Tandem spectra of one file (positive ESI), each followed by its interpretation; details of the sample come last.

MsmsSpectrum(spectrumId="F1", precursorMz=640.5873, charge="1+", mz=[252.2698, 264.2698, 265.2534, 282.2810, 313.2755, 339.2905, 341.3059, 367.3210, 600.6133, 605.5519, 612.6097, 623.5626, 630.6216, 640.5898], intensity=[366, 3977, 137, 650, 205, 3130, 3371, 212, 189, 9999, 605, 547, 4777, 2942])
Composition C39H78NO5+; not identified further. Likely class: Glycerolipids. Confidence 1.00. tR 508 s.
Assigned peaks: 264.2698 C18H34N+; 282.2810 C18H36NO+; 339.2905 C21H39O3+; 341.3059 C21H41O3+; 605.5519 C39H73O4+ loss of H2O + NH3; 623.5626 C39H75O5+ loss of NH3; 640.5898 precursor

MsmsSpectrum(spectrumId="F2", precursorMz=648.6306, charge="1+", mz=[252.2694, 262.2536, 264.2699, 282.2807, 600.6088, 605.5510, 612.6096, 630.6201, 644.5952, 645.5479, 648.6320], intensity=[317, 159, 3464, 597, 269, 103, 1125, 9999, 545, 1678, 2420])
[M+H]+ of Cer 18:1;O2/24:1, C42H81NO3 (rule-based lipid annotation). tR 508 s.
Assigned peaks: 264.2699 C18H34N+; 282.2807 C18H36NO+; 612.6096 C42H78NO+ loss of 2 H2O; 630.6201 C42H80NO2+ loss of H2O; 648.6320 precursor

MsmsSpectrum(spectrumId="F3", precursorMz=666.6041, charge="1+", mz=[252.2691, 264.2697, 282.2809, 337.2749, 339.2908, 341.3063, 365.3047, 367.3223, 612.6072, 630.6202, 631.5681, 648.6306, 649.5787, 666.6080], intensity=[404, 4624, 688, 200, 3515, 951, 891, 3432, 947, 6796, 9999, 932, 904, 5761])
Composition C41H80NO5+; not identified further. Likely class: Glycerolipids. Confidence 0.99. tR 508 s.
Assigned peaks: 252.2691 C17H34N+; 264.2697 C18H34N+; 282.2809 C18H36NO+; 339.2908 C21H39O3+; 341.3063 C21H41O3+; 365.3047 C23H41O3+; 367.3223 C23H43O3+; 631.5681 C41H75O4+ loss of H2O + NH3; 649.5787 C41H77O5+ loss of NH3; 666.6080 precursor

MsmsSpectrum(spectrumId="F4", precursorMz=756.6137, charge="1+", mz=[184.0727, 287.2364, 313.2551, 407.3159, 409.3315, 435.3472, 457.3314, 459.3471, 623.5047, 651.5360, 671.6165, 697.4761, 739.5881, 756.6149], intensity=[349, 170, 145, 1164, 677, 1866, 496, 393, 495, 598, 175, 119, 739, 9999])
[M+NH4]+ of TG 44:6, C47H78O6 (rule-based lipid annotation). tR 513 s.
Assigned peaks: 287.2364 C20H31O+; 407.3159 C25H43O4+; 409.3315 C25H45O4+; 435.3472 C27H47O4+; 457.3314 C29H45O4+; 459.3471 C29H47O4+; 623.5047 C41H67O4+; 651.5360 C43H71O4+; 739.5881 C47H79O6+ loss of NH3; 756.6149 precursor

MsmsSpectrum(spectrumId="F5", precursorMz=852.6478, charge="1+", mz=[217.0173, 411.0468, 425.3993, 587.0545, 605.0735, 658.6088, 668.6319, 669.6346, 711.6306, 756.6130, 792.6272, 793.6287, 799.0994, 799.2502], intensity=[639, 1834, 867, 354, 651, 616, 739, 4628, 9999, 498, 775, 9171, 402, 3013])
[M+H]+ of PE 44:4, C49H90NO8P (rule-based lipid annotation). tR 514 s.
Assigned peaks: 425.3993 C27H53O3+; 711.6306 C47H83O4+; 792.6272 C47H87NO6P+ loss of C2H4O2

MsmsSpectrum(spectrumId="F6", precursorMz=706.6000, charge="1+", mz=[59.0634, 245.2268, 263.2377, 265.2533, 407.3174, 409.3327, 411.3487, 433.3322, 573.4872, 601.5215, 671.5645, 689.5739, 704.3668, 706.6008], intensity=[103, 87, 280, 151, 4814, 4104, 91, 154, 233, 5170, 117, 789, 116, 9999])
Ion C43H80NO6+, likely [M+NH4]+ of C43H76O6; structure open. Likely class: Glycerolipids. Confidence 1.00. tR 515 s.
Assigned peaks: 263.2377 C18H31O+; 407.3174 C25H43O4+; 409.3327 C25H45O4+; 573.4872 C37H65O4+; 601.5215 C39H69O4+; 689.5739 C43H77O6+ loss of NH3; 706.6008 precursor

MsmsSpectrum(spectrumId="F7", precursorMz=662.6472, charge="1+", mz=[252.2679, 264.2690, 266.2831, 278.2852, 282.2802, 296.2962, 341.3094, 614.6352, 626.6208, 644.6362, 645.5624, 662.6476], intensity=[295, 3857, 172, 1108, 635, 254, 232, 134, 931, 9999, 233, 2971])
Level 3: Cer 18:1;O2/25:1 | C43H83NO3 | [M+H]+. Double-bond positions are not determined. tR 517 s.
Assigned peaks: 264.2690 C18H34N+; 278.2852 C19H36N+; 282.2802 C18H36NO+; 644.6362 C43H82NO2+ loss of H2O; 662.6476 precursor

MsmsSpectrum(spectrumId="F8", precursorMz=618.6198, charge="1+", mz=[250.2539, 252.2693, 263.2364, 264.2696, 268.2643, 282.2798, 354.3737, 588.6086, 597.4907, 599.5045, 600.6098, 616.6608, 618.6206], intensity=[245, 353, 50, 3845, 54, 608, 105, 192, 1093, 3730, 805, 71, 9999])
Composition C41H80NO2+; not identified further. Likely class: Sphingolipids. Confidence 0.99. tR 522 s.
Assigned peaks: 250.2539 C17H32N+; 252.2693 C17H34N+; 264.2696 C18H34N+; 282.2798 C18H36NO+; 588.6086 C40H78NO+ loss of CH2O; 600.6098 C41H78NO+ loss of H2O; 618.6206 precursor

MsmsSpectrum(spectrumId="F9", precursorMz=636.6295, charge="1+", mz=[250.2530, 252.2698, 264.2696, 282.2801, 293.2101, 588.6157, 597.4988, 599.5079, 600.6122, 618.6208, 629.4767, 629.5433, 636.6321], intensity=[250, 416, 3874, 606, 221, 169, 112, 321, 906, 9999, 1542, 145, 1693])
Cer 18:1;O2/23:0, C41H81NO3, [M+H]+; ceramide by its class-specific fragments. tR 522 s.
Assigned peaks: 252.2698 C17H34N+; 264.2696 C18H34N+; 282.2801 C18H36NO+; 600.6122 C41H78NO+ loss of 2 H2O; 618.6208 C41H80NO2+ loss of H2O; 636.6321 precursor

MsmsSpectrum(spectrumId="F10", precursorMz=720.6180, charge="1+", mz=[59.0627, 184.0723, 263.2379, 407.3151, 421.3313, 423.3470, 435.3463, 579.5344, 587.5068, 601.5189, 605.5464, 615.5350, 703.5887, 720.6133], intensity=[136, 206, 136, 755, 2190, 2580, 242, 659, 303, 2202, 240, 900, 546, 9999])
[M+NH4]+ of TG 41:3, C44H78O6 (rule-based lipid annotation). tR 525 s.
Assigned peaks: 263.2379 C18H31O+; 407.3151 C25H43O4+; 421.3313 C26H45O4+; 423.3470 C26H47O4+; 435.3463 C27H47O4+; 579.5344 C37H71O4+; 601.5189 C39H69O4+; 615.5350 C40H71O4+; 703.5887 C44H79O6+ loss of NH3; 720.6133 precursor

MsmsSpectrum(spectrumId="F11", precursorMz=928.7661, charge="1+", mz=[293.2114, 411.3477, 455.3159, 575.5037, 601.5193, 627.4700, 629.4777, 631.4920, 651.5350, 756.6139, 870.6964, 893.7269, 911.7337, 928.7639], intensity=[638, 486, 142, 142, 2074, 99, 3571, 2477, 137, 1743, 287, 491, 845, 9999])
Composition C57H102NO8+; not identified further. Likely class: Glycerolipids. Confidence 0.94. tR 526 s.
Assigned peaks: 293.2114 C18H29O3+; 411.3477 C25H47O4+; 601.5193 C39H69O4+; 629.4777 C39H65O6+; 631.4920 C39H67O6+; 756.6139 C47H82NO6+; 893.7269 C57H97O7+ loss of H2O + NH3; 911.7337 C57H99O8+ loss of NH3; 928.7639 precursor

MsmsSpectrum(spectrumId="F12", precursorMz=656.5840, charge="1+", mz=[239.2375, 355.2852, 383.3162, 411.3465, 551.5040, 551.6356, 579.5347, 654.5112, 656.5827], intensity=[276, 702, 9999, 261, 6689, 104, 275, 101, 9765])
Ion C39H78NO6+, likely [M+NH4]+ of C39H74O6; structure open. Likely class: Glycerolipids. Confidence 0.99. tR 527 s.
Assigned peaks: 355.2852 C21H39O4+; 383.3162 C23H43O4+; 551.5040 C35H67O4+; 656.5827 precursor

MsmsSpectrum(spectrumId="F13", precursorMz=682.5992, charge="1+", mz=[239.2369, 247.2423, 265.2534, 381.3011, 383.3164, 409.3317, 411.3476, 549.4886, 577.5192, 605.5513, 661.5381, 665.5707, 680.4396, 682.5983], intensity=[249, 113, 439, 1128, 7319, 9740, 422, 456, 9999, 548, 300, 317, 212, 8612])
Level 3: TG 38:1 | C41H76O6 | [M+NH4]+. tR 528 s.
Assigned peaks: 265.2534 C18H33O+; 381.3011 C23H41O4+; 383.3164 C23H43O4+; 409.3317 C25H45O4+; 411.3476 C25H47O4+; 549.4886 C35H65O4+; 577.5192 C37H69O4+; 605.5513 C39H73O4+ loss of C2H7NO2; 682.5983 precursor

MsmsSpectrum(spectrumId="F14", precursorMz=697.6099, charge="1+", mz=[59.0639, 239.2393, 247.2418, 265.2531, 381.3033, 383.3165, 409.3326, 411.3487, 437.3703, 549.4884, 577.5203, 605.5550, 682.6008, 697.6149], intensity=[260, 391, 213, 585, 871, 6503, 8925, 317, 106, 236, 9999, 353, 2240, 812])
Composition C41H81N2O6+; not identified further. This ion alone may not settle the call. Confidence 0.96. tR 528 s.
Assigned peaks: 265.2531 C18H33O+; 383.3165 C23H43O4+; 409.3326 C25H45O4+; 577.5203 C37H69O4+; 697.6149 precursor

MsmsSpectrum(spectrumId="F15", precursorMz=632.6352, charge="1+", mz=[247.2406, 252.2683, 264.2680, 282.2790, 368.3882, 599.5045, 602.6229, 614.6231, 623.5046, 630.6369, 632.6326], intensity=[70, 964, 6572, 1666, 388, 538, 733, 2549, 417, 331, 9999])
Composition C42H82NO2+; not identified further. Confidence 1.00. tR 532 s.
Assigned peaks: 252.2683 C17H34N+; 264.2680 C18H34N+; 282.2790 C18H36NO+; 368.3882 C24H50NO+; 602.6229 C41H80NO+ loss of CH2O; 614.6231 C42H80NO+ loss of H2O; 632.6326 precursor

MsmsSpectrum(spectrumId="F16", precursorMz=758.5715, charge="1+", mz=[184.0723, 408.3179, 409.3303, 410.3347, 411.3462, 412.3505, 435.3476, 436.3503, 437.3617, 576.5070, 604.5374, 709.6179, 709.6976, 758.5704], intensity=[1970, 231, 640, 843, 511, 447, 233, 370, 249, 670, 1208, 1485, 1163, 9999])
Level 3: PC 34:2 | C42H80NO8P | [M+H]+. tR 533 s.
Assigned peaks: 409.3303 C25H45O4+; 411.3462 C25H47O4+; 435.3476 C27H47O4+; 437.3617 C27H49O4+; 758.5704 precursor

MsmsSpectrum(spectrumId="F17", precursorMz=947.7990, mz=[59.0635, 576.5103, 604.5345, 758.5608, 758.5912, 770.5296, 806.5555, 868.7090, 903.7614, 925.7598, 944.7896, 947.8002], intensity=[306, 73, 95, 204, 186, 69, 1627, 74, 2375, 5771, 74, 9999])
No confident match or formula. tR 534 s.

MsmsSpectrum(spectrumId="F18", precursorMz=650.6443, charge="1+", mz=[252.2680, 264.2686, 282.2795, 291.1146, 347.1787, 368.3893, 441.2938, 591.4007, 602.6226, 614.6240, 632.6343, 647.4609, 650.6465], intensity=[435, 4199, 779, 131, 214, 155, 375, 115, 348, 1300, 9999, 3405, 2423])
ceramide; Cer 18:1;O2/24:0; C42H83NO3; [M+H]+. tR 535 s.
Assigned peaks: 252.2680 C17H34N+; 264.2686 C18H34N+; 282.2795 C18H36NO+; 614.6240 C42H80NO+ loss of 2 H2O; 632.6343 C42H82NO2+ loss of H2O; 650.6465 precursor

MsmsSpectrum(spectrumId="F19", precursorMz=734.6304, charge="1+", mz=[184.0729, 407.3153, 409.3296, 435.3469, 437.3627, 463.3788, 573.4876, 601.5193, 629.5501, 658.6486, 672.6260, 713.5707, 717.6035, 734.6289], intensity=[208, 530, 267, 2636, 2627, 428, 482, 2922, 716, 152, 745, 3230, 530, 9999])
Lipid: TG 42:3 (C45H80O6, [M+NH4]+). tR 535 s.
Assigned peaks: 407.3153 C25H43O4+; 435.3469 C27H47O4+; 437.3627 C27H49O4+; 463.3788 C29H51O4+; 573.4876 C37H65O4+; 601.5193 C39H69O4+; 629.5501 C41H73O4+; 717.6035 C45H81O6+ loss of NH3; 734.6289 precursor

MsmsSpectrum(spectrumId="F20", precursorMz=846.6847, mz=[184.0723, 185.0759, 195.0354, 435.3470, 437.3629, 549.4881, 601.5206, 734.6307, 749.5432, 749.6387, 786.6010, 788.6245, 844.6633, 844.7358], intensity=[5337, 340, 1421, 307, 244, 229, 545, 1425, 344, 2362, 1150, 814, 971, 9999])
Not annotated. tR 536 s.

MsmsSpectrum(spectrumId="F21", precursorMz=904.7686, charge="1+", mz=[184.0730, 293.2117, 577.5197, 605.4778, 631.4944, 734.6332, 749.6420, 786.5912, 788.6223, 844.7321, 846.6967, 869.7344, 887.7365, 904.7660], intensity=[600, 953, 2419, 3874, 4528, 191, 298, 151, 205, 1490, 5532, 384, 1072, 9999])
Best ion formula, uncertain: C55H102NO8+. tR 536 s.
Assigned peaks: 293.2117 C18H29O3+; 577.5197 C37H69O4+; 605.4778 C37H65O6+; 631.4944 C39H67O6+; 846.6967 C52H94O8+•; 887.7365 C55H99O8+ loss of NH3; 904.7660 precursor

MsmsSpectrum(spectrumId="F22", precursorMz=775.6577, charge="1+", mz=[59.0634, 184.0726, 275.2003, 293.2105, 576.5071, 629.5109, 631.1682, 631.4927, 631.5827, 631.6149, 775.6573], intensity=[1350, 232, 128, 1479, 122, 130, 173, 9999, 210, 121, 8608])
Composition C47H87N2O6+; not identified further. This ion alone may not settle the call. Confidence 0.90. tR 537 s.
Assigned peaks: 293.2105 C18H29O3+; 631.4927 C39H67O6+; 775.6573 precursor

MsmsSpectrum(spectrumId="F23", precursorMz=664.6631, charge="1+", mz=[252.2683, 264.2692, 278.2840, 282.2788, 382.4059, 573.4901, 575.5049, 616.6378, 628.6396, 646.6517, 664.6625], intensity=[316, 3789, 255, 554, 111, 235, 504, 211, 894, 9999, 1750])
ceramide; Cer 18:1;O2/25:0; C43H85NO3; [M+H]+. tR 542 s.
Assigned peaks: 264.2692 C18H34N+; 282.2788 C18H36NO+; 628.6396 C43H82NO+ loss of 2 H2O; 646.6517 C43H84NO2+ loss of H2O; 664.6625 precursor

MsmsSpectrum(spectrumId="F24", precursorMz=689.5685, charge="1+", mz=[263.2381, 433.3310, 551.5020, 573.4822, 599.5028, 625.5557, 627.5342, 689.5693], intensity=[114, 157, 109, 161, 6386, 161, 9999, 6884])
Best ion formula, uncertain: C41H78NaO6+. tR 547 s.

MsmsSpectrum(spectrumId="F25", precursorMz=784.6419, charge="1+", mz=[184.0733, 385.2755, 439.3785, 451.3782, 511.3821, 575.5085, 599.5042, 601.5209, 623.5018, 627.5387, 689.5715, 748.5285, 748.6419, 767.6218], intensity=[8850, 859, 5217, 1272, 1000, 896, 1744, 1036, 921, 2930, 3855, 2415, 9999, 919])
Lipid: TG 46:6 (C49H82O6, [M+NH4]+). tR 548 s.
Assigned peaks: 385.2755 C25H37O3+; 439.3785 C27H51O4+; 451.3782 C28H51O4+; 599.5042 C39H67O4+; 601.5209 C39H69O4+; 623.5018 C41H67O4+; 627.5387 C41H71O4+; 689.5715 C43H77O6+ loss of C6H9N; 767.6218 C49H83O6+ loss of NH3

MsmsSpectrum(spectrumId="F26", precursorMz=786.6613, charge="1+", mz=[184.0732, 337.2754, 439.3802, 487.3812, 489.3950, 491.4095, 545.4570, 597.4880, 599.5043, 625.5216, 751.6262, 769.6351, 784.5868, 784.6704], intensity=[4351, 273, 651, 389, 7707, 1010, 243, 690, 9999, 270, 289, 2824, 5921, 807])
Lipid: TG 46:5 (C49H84O6, [M+NH4]+). Only the total of carbons and double bonds is known. tR 548 s.
Assigned peaks: 439.3802 C27H51O4+; 489.3950 C31H53O4+; 491.4095 C31H55O4+; 597.4880 C39H65O4+; 599.5043 C39H67O4+; 769.6351 C49H85O6+ loss of NH3

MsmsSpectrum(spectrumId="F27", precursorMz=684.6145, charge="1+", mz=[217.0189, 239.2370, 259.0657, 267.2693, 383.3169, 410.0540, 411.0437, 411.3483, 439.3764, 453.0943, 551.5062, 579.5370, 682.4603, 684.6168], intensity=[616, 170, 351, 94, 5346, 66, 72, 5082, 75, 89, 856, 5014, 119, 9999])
Lipid: TG 38:0 (C41H78O6, [M+NH4]+). tR 550 s.
Assigned peaks: 383.3169 C23H43O4+; 411.3483 C25H47O4+; 551.5062 C35H67O4+; 579.5370 C37H71O4+; 684.6168 precursor

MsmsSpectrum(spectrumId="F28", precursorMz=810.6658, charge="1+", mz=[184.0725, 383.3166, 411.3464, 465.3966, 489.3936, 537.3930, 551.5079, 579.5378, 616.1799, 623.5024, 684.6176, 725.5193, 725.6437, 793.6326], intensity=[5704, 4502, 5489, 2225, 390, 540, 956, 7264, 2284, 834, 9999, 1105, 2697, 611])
Formula only (level 4): ion C51H88NO6+; adduct uncertain. tR 550 s.
Assigned peaks: 383.3166 C23H43O4+; 411.3464 C25H47O4+; 465.3966 C29H53O4+; 537.3930 C35H53O4+; 579.5378 C37H71O4+; 623.5024 C41H67O4+; 684.6176 C41H82NO6+; 725.6437 C48H85O4+ loss of C3H3NO2; 793.6326 C51H85O6+ loss of NH3

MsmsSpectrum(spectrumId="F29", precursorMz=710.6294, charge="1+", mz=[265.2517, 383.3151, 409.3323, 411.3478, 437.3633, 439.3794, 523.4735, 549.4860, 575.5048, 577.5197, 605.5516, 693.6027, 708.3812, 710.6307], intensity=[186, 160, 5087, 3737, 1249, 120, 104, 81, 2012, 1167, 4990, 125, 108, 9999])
[M+NH4]+ of TG 40:1, C43H80O6 (rule-based lipid annotation). Only the total of carbons and double bonds is known. tR 552 s.
Assigned peaks: 409.3323 C25H45O4+; 411.3478 C25H47O4+; 437.3633 C27H49O4+; 577.5197 C37H69O4+; 605.5516 C39H73O4+; 710.6307 precursor

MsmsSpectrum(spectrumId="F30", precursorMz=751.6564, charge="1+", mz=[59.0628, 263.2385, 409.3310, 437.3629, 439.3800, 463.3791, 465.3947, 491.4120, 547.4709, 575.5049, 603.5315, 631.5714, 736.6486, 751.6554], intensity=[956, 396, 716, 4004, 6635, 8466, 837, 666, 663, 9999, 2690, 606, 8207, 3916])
Composition C45H87N2O6+; not identified further. This ion alone may not settle the call. Confidence 0.91. tR 553 s.
Assigned peaks: 409.3310 C25H45O4+; 437.3629 C27H49O4+; 439.3800 C27H51O4+; 463.3791 C29H51O4+; 465.3947 C29H53O4+; 491.4120 C31H55O4+; 575.5049 C37H67O4+; 603.5315 C34H71N2O6+; 751.6554 precursor

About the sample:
Source: Rattus norvegicus
Preparation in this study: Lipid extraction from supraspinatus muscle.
Sample: health: rotator cuff tear; material: supraspinatus muscle; time: 30 days after surgery; setting: right shoulder
Study: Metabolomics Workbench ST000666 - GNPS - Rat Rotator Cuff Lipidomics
Keywords: Metabolomics Workbench, ST000666, MS analysis
Accession: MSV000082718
